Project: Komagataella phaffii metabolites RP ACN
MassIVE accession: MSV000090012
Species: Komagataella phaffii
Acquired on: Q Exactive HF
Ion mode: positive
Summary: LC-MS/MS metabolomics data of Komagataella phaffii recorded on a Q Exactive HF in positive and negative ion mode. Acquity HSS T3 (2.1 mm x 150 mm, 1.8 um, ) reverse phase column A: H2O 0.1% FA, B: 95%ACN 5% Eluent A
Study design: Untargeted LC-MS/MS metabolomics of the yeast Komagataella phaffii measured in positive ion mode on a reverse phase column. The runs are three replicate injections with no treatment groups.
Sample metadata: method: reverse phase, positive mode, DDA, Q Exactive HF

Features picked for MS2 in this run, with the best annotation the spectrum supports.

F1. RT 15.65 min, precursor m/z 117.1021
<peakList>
<Peak mz="58.065" intensity="145" ann="C3H8N+ (C2H5NO lost)"/>
<Peak mz="72.044" intensity="509" ann="C3H6NO+ (C2H7N lost)"/>
<Peak mz="74.096" intensity="999" ann="C4H12N+ (HNCO lost)"/>
<Peak mz="100.076" intensity="592" ann="C5H10NO+ (NH3 lost)"/>
<Peak mz="117.102" intensity="270" ann="C5H13N2O+ (precursor)"/>
</peakList>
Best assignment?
Ion formula C5H13N2O+; adduct and structure open. Class: Organic carbonic acids and derivatives. Confidence 1.00.

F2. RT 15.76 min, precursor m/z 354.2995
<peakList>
<Peak mz="56.050" intensity="24"/>
<Peak mz="57.070" intensity="93" ann="C4H9+"/>
<Peak mz="67.054" intensity="22" ann="C5H7+"/>
<Peak mz="69.070" intensity="21" ann="C5H9+"/>
<Peak mz="70.065" intensity="109"/>
<Peak mz="71.085" intensity="85" ann="C5H11+"/>
<Peak mz="81.070" intensity="32" ann="C6H9+"/>
<Peak mz="83.085" intensity="28" ann="C6H11+"/>
<Peak mz="85.101" intensity="48" ann="C6H13+"/>
<Peak mz="95.085" intensity="55" ann="C7H11+"/>
<Peak mz="98.060" intensity="331" ann="C5H8NO+"/>
<Peak mz="99.044" intensity="24" ann="C5H7O2+"/>
<Peak mz="109.101" intensity="27" ann="C8H13+"/>
<Peak mz="116.070" intensity="483" ann="C5H10NO2+"/>
<Peak mz="308.294" intensity="36"/>
<Peak mz="354.300" intensity="999" ann="C21H40NO3+ (precursor)"/>
</peakList>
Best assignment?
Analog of GABA-C16:0 (CCCCCCCCCCCCCCCC(=O)NCCCC(=O)O); mass difference +12.0000, +C. (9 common, 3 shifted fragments) Formula C21H39NO3, [M+H]+. The link is tentative.

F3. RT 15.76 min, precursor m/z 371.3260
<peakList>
<Peak mz="57.070" intensity="53" ann="C4H9+"/>
<Peak mz="70.065" intensity="61" ann="C4H8N+"/>
<Peak mz="89.060" intensity="47"/>
<Peak mz="98.060" intensity="189" ann="C5H8NO+"/>
<Peak mz="116.071" intensity="232" ann="C5H10NO2+"/>
<Peak mz="354.300" intensity="999" ann="C21H40NO3+ (NH3 lost)"/>
</peakList>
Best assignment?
Ion formula C21H43N2O3+; adduct and structure open. Confidence 0.99.

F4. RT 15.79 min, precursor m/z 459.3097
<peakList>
<Peak mz="57.070" intensity="61" ann="C4H9+"/>
<Peak mz="69.070" intensity="370" ann="C5H9+"/>
<Peak mz="81.070" intensity="99" ann="C6H9+"/>
<Peak mz="83.085" intensity="128" ann="C6H11+"/>
<Peak mz="93.070" intensity="119" ann="C7H9+"/>
<Peak mz="95.085" intensity="85" ann="C7H11+"/>
<Peak mz="107.085" intensity="122" ann="C8H11+"/>
<Peak mz="109.101" intensity="48" ann="C8H13+"/>
<Peak mz="121.101" intensity="81" ann="C9H13+"/>
<Peak mz="125.132" intensity="95" ann="C9H17+"/>
<Peak mz="127.075" intensity="66" ann="C7H11O2+"/>
<Peak mz="135.117" intensity="44" ann="C10H15+"/>
<Peak mz="145.101" intensity="42" ann="C11H13+"/>
<Peak mz="147.117" intensity="63" ann="C11H15+"/>
<Peak mz="149.132" intensity="333" ann="C11H17+"/>
<Peak mz="163.148" intensity="42" ann="C12H19+"/>
<Peak mz="173.096" intensity="44" ann="C12H13O+"/>
<Peak mz="191.107" intensity="178" ann="C12H15O2+"/>
<Peak mz="219.210" intensity="97" ann="C16H27+"/>
<Peak mz="231.138" intensity="50" ann="C15H19O2+"/>
<Peak mz="245.153" intensity="82" ann="C16H21O2+"/>
<Peak mz="315.231" intensity="999" ann="C21H31O2+ (C7H12O3 lost)"/>
<Peak mz="333.242" intensity="81" ann="C21H33O3+ (C7H10O2 lost)"/>
</peakList>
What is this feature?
Ion formula C28H43O5+; adduct and structure open. Class: Prenol lipids. Confidence 0.98.

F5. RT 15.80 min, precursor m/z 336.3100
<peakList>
<Peak mz="55.054" intensity="56" ann="C4H7+"/>
<Peak mz="57.070" intensity="398" ann="C4H9+"/>
<Peak mz="69.070" intensity="47" ann="C5H9+"/>
<Peak mz="71.085" intensity="509" ann="C5H11+"/>
<Peak mz="73.065" intensity="59" ann="C4H9O+"/>
<Peak mz="80.948" intensity="108"/>
<Peak mz="83.085" intensity="42" ann="C6H11+"/>
<Peak mz="89.060" intensity="999"/>
<Peak mz="101.096" intensity="151" ann="C6H13O+"/>
<Peak mz="107.070" intensity="57" ann="C4H11O3+"/>
<Peak mz="107.967" intensity="218"/>
<Peak mz="113.132" intensity="47" ann="C8H17+"/>
<Peak mz="130.086" intensity="58"/>
<Peak mz="133.086" intensity="182"/>
<Peak mz="145.122" intensity="181" ann="C8H17O2+ (C10H25NO2 lost)"/>
<Peak mz="151.096" intensity="411" ann="C6H15O4+ (C12H27N lost)"/>
<Peak mz="201.184" intensity="57"/>
<Peak mz="207.159" intensity="211" ann="C10H23O4+ (C8H19N lost)"/>
<Peak mz="263.221" intensity="92" ann="C14H31O4+ (C4H11N lost)"/>
<Peak mz="319.284" intensity="264" ann="C18H39O4+ (NH3 lost)"/>
</peakList>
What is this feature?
Triethylene Glycol Monododecyl Ether, CCCCCCCCCCCCOCCOCCOCCO or a close isomer (C18H38O4, [M+NH4]+). Class: Organooxygen compounds. Confidence 0.91.
Possible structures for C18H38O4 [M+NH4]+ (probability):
- Triethylene Glycol Monododecyl Ether, CCCCCCCCCCCCOCCOCCOCCO (0.37)
- 2-[2-[2-(10-methylundecoxy)ethoxy]ethoxy]ethanol, CC(C)CCCCCCCCCOCCOCCOCCO (0.03)
- something else (0.60)

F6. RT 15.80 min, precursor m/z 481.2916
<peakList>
<Peak mz="57.070" intensity="186" ann="C4H9+"/>
<Peak mz="71.085" intensity="174" ann="C5H11+"/>
<Peak mz="85.101" intensity="125" ann="C6H13+"/>
<Peak mz="89.060" intensity="999"/>
<Peak mz="130.086" intensity="44"/>
<Peak mz="133.086" intensity="624"/>
<Peak mz="177.112" intensity="231"/>
<Peak mz="195.123" intensity="45" ann="C8H19O5+"/>
<Peak mz="239.149" intensity="50"/>
<Peak mz="283.175" intensity="481"/>
<Peak mz="355.224" intensity="137" ann="C21H32NaO3+ (C7H10O2 lost)"/>
<Peak mz="356.227" intensity="448"/>
<Peak mz="465.378" intensity="205"/>
</peakList>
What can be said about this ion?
C28H42NaO5+; most likely C28H42O5 as [M+Na]+. No structure assigned. Class: Prenol lipids. This ion alone may not settle the call. Confidence 0.90.

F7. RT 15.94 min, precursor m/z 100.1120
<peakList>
<Peak mz="55.054" intensity="373" ann="C4H7+ (C2H7N lost)"/>
<Peak mz="58.065" intensity="87" ann="C3H8N+ (C3H6 lost)"/>
<Peak mz="72.044" intensity="87"/>
<Peak mz="83.086" intensity="999" ann="C6H11+ (NH3 lost)"/>
<Peak mz="100.112" intensity="561" ann="C6H14N+ (precursor)"/>
</peakList>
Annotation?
Ion formula C6H14N+; adduct and structure open. Confidence 1.00.

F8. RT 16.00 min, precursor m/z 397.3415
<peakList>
<Peak mz="69.070" intensity="47" ann="C5H9+"/>
<Peak mz="70.065" intensity="53" ann="C4H8N+"/>
<Peak mz="95.085" intensity="40" ann="C7H11+"/>
<Peak mz="98.060" intensity="187" ann="C5H8NO+"/>
<Peak mz="116.071" intensity="233" ann="C5H10NO2+"/>
<Peak mz="329.242" intensity="44"/>
<Peak mz="380.316" intensity="999" ann="C23H42NO3+ (NH3 lost)"/>
</peakList>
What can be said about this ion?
Ion formula C23H45N2O3+; adduct and structure open. Confidence 0.99.

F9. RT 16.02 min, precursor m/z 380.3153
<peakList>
<Peak mz="55.054" intensity="45" ann="C4H7+"/>
<Peak mz="56.050" intensity="29"/>
<Peak mz="67.054" intensity="39" ann="C5H7+"/>
<Peak mz="69.070" intensity="77" ann="C5H9+"/>
<Peak mz="70.065" intensity="84"/>
<Peak mz="81.070" intensity="54" ann="C6H9+"/>
<Peak mz="83.085" intensity="61" ann="C6H11+"/>
<Peak mz="89.060" intensity="18"/>
<Peak mz="93.070" intensity="22" ann="C7H9+"/>
<Peak mz="95.085" intensity="51" ann="C7H11+"/>
<Peak mz="97.101" intensity="36" ann="C7H13+"/>
<Peak mz="98.060" intensity="317" ann="C5H8NO+"/>
<Peak mz="99.044" intensity="22" ann="C5H7O2+"/>
<Peak mz="109.101" intensity="25" ann="C8H13+"/>
<Peak mz="116.071" intensity="435" ann="C5H10NO2+"/>
<Peak mz="121.101" intensity="33" ann="C9H13+"/>
<Peak mz="135.117" intensity="25" ann="C10H15+"/>
<Peak mz="195.123" intensity="27"/>
<Peak mz="334.310" intensity="24"/>
<Peak mz="380.316" intensity="999" ann="C23H42NO3+ (precursor)"/>
</peakList>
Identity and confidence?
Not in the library, but it fragments like FA 18:1 amide of gamma-aminobutyric acid offset by +12.0000 = +C. (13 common, 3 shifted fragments) That gives C23H41NO3 ([M+H]+). The link is tentative. May be an in-source fragment of F8.

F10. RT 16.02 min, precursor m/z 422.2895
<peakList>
<Peak mz="57.070" intensity="206" ann="C4H9+"/>
<Peak mz="71.049" intensity="51" ann="C4H7O+"/>
<Peak mz="71.086" intensity="297" ann="C5H11+"/>
<Peak mz="113.132" intensity="43" ann="C8H17+"/>
<Peak mz="127.112" intensity="100" ann="C8H15O+"/>
<Peak mz="149.023" intensity="999" ann="C8H5O3+"/>
<Peak mz="303.290" intensity="40"/>
</peakList>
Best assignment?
C24H40NO5+; most likely C24H36O5 as [M+NH4]+. No structure assigned. Class: Benzene and substituted derivatives. Confidence 0.90.

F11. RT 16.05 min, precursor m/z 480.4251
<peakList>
<Peak mz="57.070" intensity="246" ann="C4H9+"/>
<Peak mz="71.086" intensity="319" ann="C5H11+"/>
<Peak mz="73.065" intensity="43" ann="C4H9O+"/>
<Peak mz="83.085" intensity="41" ann="C6H11+"/>
<Peak mz="85.101" intensity="225" ann="C6H13+"/>
<Peak mz="87.044" intensity="48" ann="C4H7O2+"/>
<Peak mz="89.060" intensity="999"/>
<Peak mz="97.101" intensity="43" ann="C7H13+"/>
<Peak mz="107.967" intensity="49"/>
<Peak mz="130.086" intensity="60"/>
<Peak mz="133.086" intensity="586"/>
<Peak mz="177.112" intensity="130"/>
<Peak mz="239.149" intensity="220" ann="C10H23O6+"/>
<Peak mz="303.296" intensity="74"/>
<Peak mz="313.310" intensity="61"/>
<Peak mz="463.399" intensity="368" ann="C26H55O6+ (NH3 lost)"/>
</peakList>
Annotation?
C26H58NO6+; most likely C26H54O6 as [M+NH4]+. No structure assigned. Confidence 0.97.
Possible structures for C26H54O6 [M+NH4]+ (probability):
- 2-[2-[2-[2-(2-hexadecoxyethoxy)ethoxy]ethoxy]ethoxy]ethanol, CCCCCCCCCCCCCCCCOCCOCCOCCOCCOCCO (0.48)
- something else (0.52)

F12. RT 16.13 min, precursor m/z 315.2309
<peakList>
<Peak mz="55.054" intensity="29" ann="C4H7+"/>
<Peak mz="57.070" intensity="71" ann="C4H9+"/>
<Peak mz="67.054" intensity="23" ann="C5H7+"/>
<Peak mz="69.070" intensity="277" ann="C5H9+"/>
<Peak mz="71.085" intensity="39" ann="C5H11+"/>
<Peak mz="79.054" intensity="32" ann="C6H7+"/>
<Peak mz="81.070" intensity="43" ann="C6H9+"/>
<Peak mz="83.085" intensity="65" ann="C6H11+"/>
<Peak mz="93.070" intensity="69" ann="C7H9+"/>
<Peak mz="95.085" intensity="48" ann="C7H11+"/>
<Peak mz="105.070" intensity="26" ann="C8H9+"/>
<Peak mz="107.085" intensity="61" ann="C8H11+"/>
<Peak mz="109.101" intensity="23" ann="C8H13+"/>
<Peak mz="119.085" intensity="20" ann="C9H11+ (C12H20O2 lost)"/>
<Peak mz="121.101" intensity="47" ann="C9H13+ (C12H18O2 lost)"/>
<Peak mz="131.085" intensity="28" ann="C10H11+ (C11H20O2 lost)"/>
<Peak mz="133.101" intensity="22" ann="C10H13+ (C11H18O2 lost)"/>
<Peak mz="135.117" intensity="21" ann="C10H15+ (C11H16O2 lost)"/>
<Peak mz="143.085" intensity="30" ann="C11H11+ (C10H20O2 lost)"/>
<Peak mz="145.101" intensity="33" ann="C11H13+ (C10H18O2 lost)"/>
<Peak mz="147.117" intensity="22" ann="C11H15+ (C10H16O2 lost)"/>
<Peak mz="149.132" intensity="114" ann="C11H17+ (C10H14O2 lost)"/>
<Peak mz="157.101" intensity="21" ann="C12H13+ (C9H18O2 lost)"/>
<Peak mz="173.096" intensity="22" ann="C12H13O+ (C9H18O lost)"/>
<Peak mz="191.107" intensity="30" ann="C12H15O2+ (C9H16 lost)"/>
<Peak mz="199.148" intensity="26" ann="C15H19+ (C6H12O2 lost)"/>
<Peak mz="245.153" intensity="18" ann="C16H21O2+ (C5H10 lost)"/>
<Peak mz="315.231" intensity="999" ann="C21H31O2+ (precursor)"/>
</peakList>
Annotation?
Ion formula C21H31O2+; adduct and structure open. Confidence 1.00.

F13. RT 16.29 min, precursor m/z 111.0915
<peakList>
<Peak mz="55.054" intensity="18" ann="C4H7+ (C2H4N2 lost)"/>
<Peak mz="70.065" intensity="26" ann="C4H8N+ (C2H3N lost)"/>
<Peak mz="83.060" intensity="429" ann="C4H7N2+ (C2H4 lost)"/>
<Peak mz="93.045" intensity="18"/>
<Peak mz="96.068" intensity="54"/>
<Peak mz="111.092" intensity="999" ann="C6H11N2+ (precursor)"/>
</peakList>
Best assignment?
Ion formula C6H11N2+; adduct and structure open. Confidence 1.00.

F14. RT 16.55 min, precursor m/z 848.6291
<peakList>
<Peak mz="71.086" intensity="281" ann="C5H11+"/>
<Peak mz="73.065" intensity="105" ann="C4H9O+"/>
<Peak mz="85.101" intensity="176" ann="C6H13+"/>
<Peak mz="87.044" intensity="157" ann="C4H7O2+"/>
<Peak mz="89.060" intensity="999" ann="C4H9O2+"/>
<Peak mz="97.101" intensity="52" ann="C7H13+"/>
<Peak mz="117.091" intensity="122" ann="C6H13O2+"/>
<Peak mz="130.086" intensity="57"/>
<Peak mz="131.070" intensity="45" ann="C6H11O3+"/>
<Peak mz="133.086" intensity="544" ann="C6H13O3+"/>
<Peak mz="177.112" intensity="227" ann="C8H17O4+"/>
<Peak mz="221.138" intensity="47" ann="C10H21O5+"/>
<Peak mz="285.278" intensity="73" ann="C18H37O2+"/>
<Peak mz="329.304" intensity="46" ann="C20H41O3+"/>
<Peak mz="848.631" intensity="81" ann="C42H90NO15+ (precursor)"/>
</peakList>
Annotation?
C42H90NO15+; most likely C42H86O15 as [M+NH4]+. No structure assigned. Class: Organooxygen compounds. Confidence 0.94.
Possible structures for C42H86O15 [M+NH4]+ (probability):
- CCCCCCCCCCCCCCOCCOCCOCCOCCOCCOCCOCCOCCOCCOCCOCCOCCOCCOCCO (0.30)
- something else (0.70)

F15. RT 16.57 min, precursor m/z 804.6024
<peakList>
<Peak mz="57.070" intensity="219" ann="C4H9+"/>
<Peak mz="71.085" intensity="276" ann="C5H11+"/>
<Peak mz="73.065" intensity="99" ann="C4H9O+"/>
<Peak mz="85.101" intensity="159" ann="C6H13+"/>
<Peak mz="87.044" intensity="134" ann="C4H7O2+"/>
<Peak mz="89.060" intensity="999" ann="C4H9O2+"/>
<Peak mz="97.101" intensity="59" ann="C7H13+"/>
<Peak mz="117.091" intensity="90" ann="C6H13O2+"/>
<Peak mz="130.086" intensity="44"/>
<Peak mz="133.086" intensity="573" ann="C6H13O3+"/>
<Peak mz="177.112" intensity="230" ann="C8H17O4+"/>
<Peak mz="221.138" intensity="44" ann="C10H21O5+"/>
<Peak mz="285.278" intensity="70" ann="C18H37O2+"/>
<Peak mz="329.305" intensity="43" ann="C20H41O3+"/>
<Peak mz="804.604" intensity="62" ann="C40H86NO14+ (precursor)"/>
</peakList>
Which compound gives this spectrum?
C40H86NO14+; most likely C40H82O14 as [M+NH4]+. No structure assigned. Class: Organooxygen compounds. Confidence 0.91.
Possible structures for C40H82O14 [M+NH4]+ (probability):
- CCCCCCCCCCCCCCOCCOCCOCCOCCOCCOCCOCCOCCOCCOCCOCCOCCOCCO (0.49)
- something else (0.51)

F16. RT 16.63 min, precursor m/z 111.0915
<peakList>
<Peak mz="83.060" intensity="379" ann="C4H7N2+ (C2H4 lost)"/>
<Peak mz="93.045" intensity="26"/>
<Peak mz="93.070" intensity="23"/>
<Peak mz="96.068" intensity="19"/>
<Peak mz="102.950" intensity="16"/>
<Peak mz="111.092" intensity="999" ann="C6H11N2+ (precursor)"/>
</peakList>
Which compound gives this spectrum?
Ion formula C6H11N2+; adduct and structure open. Class: Azoles. Confidence 1.00.

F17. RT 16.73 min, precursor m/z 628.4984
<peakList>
<Peak mz="57.070" intensity="260" ann="C4H9+"/>
<Peak mz="58.073" intensity="43"/>
<Peak mz="71.086" intensity="281" ann="C5H11+"/>
<Peak mz="72.089" intensity="48"/>
<Peak mz="73.065" intensity="74" ann="C4H9O+"/>
<Peak mz="85.101" intensity="176" ann="C6H13+"/>
<Peak mz="86.104" intensity="44"/>
<Peak mz="87.044" intensity="66" ann="C4H7O2+"/>
<Peak mz="89.060" intensity="999" ann="C4H9O2+"/>
<Peak mz="90.063" intensity="148"/>
<Peak mz="117.091" intensity="66" ann="C6H13O2+"/>
<Peak mz="130.086" intensity="41"/>
<Peak mz="133.086" intensity="534" ann="C6H13O3+"/>
<Peak mz="134.089" intensity="111"/>
<Peak mz="177.112" intensity="195" ann="C8H17O4+"/>
<Peak mz="178.115" intensity="67"/>
<Peak mz="285.278" intensity="47" ann="C18H37O2+"/>
<Peak mz="286.281" intensity="54"/>
<Peak mz="612.476" intensity="134"/>
</peakList>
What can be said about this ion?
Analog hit: Polidocanol | CCCCCCCCCCCCOCCOCCOCCOCCOCCOCCOCCOCCOCCO | [M+NH4]+ | delta +28.0313 | +C2H4. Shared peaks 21, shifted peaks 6. So [M+NH4]+ of C32H66O10. Suggests C2H4 more (chain two carbons longer, or two methyls). Treat the relationship as a lead only.
